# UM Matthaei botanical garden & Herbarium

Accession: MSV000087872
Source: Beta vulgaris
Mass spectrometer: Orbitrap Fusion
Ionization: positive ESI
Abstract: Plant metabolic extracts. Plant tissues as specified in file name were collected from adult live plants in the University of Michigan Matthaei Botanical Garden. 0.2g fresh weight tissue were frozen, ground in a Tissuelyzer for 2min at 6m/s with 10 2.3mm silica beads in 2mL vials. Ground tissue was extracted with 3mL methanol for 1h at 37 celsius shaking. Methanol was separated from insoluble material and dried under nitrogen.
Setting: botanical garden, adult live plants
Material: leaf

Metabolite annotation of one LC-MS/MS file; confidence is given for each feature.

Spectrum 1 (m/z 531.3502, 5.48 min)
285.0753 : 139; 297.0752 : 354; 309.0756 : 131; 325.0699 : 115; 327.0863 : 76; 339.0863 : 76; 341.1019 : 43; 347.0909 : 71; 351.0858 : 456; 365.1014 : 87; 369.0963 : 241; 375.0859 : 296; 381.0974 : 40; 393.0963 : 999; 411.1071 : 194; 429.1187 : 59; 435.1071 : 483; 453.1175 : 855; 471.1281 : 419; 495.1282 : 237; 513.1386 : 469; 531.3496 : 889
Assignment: No confident match or formula.

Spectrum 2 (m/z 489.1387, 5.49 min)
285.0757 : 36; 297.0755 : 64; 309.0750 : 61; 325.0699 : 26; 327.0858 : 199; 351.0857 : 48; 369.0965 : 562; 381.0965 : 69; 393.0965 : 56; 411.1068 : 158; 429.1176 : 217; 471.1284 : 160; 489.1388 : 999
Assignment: C24H25O11+; most likely C24H24O11 as [M+H]+. No structure assigned. Estimated probability 1.00.
Peak assignments: 285.0757 C16H13O5+ | 297.0755 C17H13O5+ | 309.0750 C18H13O5+ | 325.0699 C18H13O6+ | 327.0858 C18H15O6+ | 351.0857 C20H15O6+ | 369.0965 C20H17O7+ | 381.0965 C21H17O7+ | 393.0965 C22H17O7+ | 411.1068 C22H19O8+ | 429.1176 C22H21O9+ | 471.1284 C24H23O10+ | 489.1388 C24H25O11+ (precursor)
Candidates for C24H24O11 [M+H]+, with the chance of each: COc1ccc(-c2cc(=O)c3c(O)cc(O)c(C4OC(CO)C(O)C(O)C4OC(C)=O)c3o2)cc1 (in silico) (15%) | none of these (85%)

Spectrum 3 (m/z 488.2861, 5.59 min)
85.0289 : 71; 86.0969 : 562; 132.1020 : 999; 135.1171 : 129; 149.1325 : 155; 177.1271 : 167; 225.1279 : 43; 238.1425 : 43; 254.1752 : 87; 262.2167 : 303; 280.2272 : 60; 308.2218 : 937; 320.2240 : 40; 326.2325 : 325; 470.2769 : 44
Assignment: The ion is C24H42NO9+. Class: Carboxylic acids and derivatives. Estimated probability 0.94.
Peak assignments: 85.0289 C4H5O2+ | 86.0969 C5H12N+ | 132.1020 C6H14NO2+ | 135.1171 C10H15+ | 149.1325 C11H17+ | 177.1271 C12H17O+ | 225.1279 C16H17O+ | 254.1752 C14H24NO3+ | 262.2167 C17H28NO+ | 280.2272 C17H30NO2+ | 308.2218 C18H30NO3+ | 320.2240 C19H30NO3+ | 326.2325 C18H32NO4+ | 470.2769 C24H40NO8+

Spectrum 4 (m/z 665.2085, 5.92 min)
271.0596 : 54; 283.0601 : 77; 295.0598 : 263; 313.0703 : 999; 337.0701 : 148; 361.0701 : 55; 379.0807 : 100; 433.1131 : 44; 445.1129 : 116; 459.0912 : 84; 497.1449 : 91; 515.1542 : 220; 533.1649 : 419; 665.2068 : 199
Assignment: C31H37O16+; most likely C31H36O16 as [M+H]+. No structure assigned. Class: Flavonoids. Estimated probability 1.00.
Peak assignments: 271.0596 C15H11O5+ | 283.0601 C16H11O5+ | 295.0598 C17H11O5+ | 313.0703 C17H13O6+ | 337.0701 C19H13O6+ | 361.0701 C21H13O6+ | 379.0807 C21H15O7+ | 433.1131 C21H21O10+ | 445.1129 C22H21O10+ | 459.0912 C22H19O11+ | 497.1449 C26H25O10+ | 515.1542 C26H27O11+ | 533.1649 C26H29O12+ | 665.2068 C31H37O16+ (precursor)

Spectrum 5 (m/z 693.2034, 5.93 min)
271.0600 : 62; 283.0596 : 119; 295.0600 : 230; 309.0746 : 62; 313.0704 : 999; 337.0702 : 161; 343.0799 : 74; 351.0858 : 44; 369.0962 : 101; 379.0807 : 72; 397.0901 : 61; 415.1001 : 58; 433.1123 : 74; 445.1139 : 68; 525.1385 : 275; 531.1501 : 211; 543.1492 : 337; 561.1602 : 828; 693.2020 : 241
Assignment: C32H37O17+; most likely C32H36O17 as [M+H]+. No structure assigned. Estimated probability 0.86.
Peak assignments: 271.0600 C15H11O5+ | 283.0596 C16H11O5+ | 295.0600 C17H11O5+ | 309.0746 C18H13O5+ | 313.0704 C17H13O6+ | 337.0702 C19H13O6+ | 343.0799 C18H15O7+ | 351.0858 C20H15O6+ | 369.0962 C20H17O7+ | 379.0807 C21H15O7+ | 433.1123 C21H21O10+ | 445.1139 C22H21O10+ | 525.1385 C27H25O11+ | 531.1501 C26H27O12+ | 543.1492 C27H27O12+ | 561.1602 C27H29O13+ | 693.2020 C32H37O17+ (precursor)

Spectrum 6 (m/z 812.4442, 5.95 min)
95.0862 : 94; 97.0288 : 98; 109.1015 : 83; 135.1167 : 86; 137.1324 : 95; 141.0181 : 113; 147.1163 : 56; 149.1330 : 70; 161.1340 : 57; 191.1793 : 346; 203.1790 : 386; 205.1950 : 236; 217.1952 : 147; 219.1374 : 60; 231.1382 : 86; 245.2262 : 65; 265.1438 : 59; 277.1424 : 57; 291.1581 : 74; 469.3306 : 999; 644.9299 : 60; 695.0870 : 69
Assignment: C41H66NO15+; most likely C41H62O15 as [M+NH4]+. No structure assigned. Estimated probability 0.98.
Peak assignments: 95.0862 C7H11+ | 97.0288 C5H5O2+ | 109.1015 C8H13+ | 135.1167 C10H15+ | 137.1324 C10H17+ | 141.0181 C6H5O4+ | 147.1163 C11H15+ | 149.1330 C11H17+ | 191.1793 C14H23+ | 203.1790 C15H23+ | 205.1950 C15H25+ | 217.1952 C16H25+ | 219.1374 C14H19O2+ | 231.1382 C15H19O2+ | 245.2262 C18H29+ | 265.1438 C15H21O4+ | 277.1424 C16H21O4+ | 291.1581 C17H23O4+ | 469.3306 C30H45O4+

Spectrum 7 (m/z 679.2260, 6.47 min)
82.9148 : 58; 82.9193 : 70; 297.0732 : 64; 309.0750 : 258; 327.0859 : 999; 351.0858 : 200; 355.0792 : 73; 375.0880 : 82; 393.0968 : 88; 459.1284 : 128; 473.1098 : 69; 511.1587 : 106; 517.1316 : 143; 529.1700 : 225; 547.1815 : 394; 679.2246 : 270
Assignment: Unknown.

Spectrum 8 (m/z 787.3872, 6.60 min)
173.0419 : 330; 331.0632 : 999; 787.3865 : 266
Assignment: C40H60NaO14+; most likely C40H60O14 as [M+Na]+. No structure assigned. Estimated probability 1.00.
Peak assignments: 173.0419 C5H10NaO5+ | 331.0632 C11H16NaO10+ | 787.3865 C40H60NaO14+ (precursor)
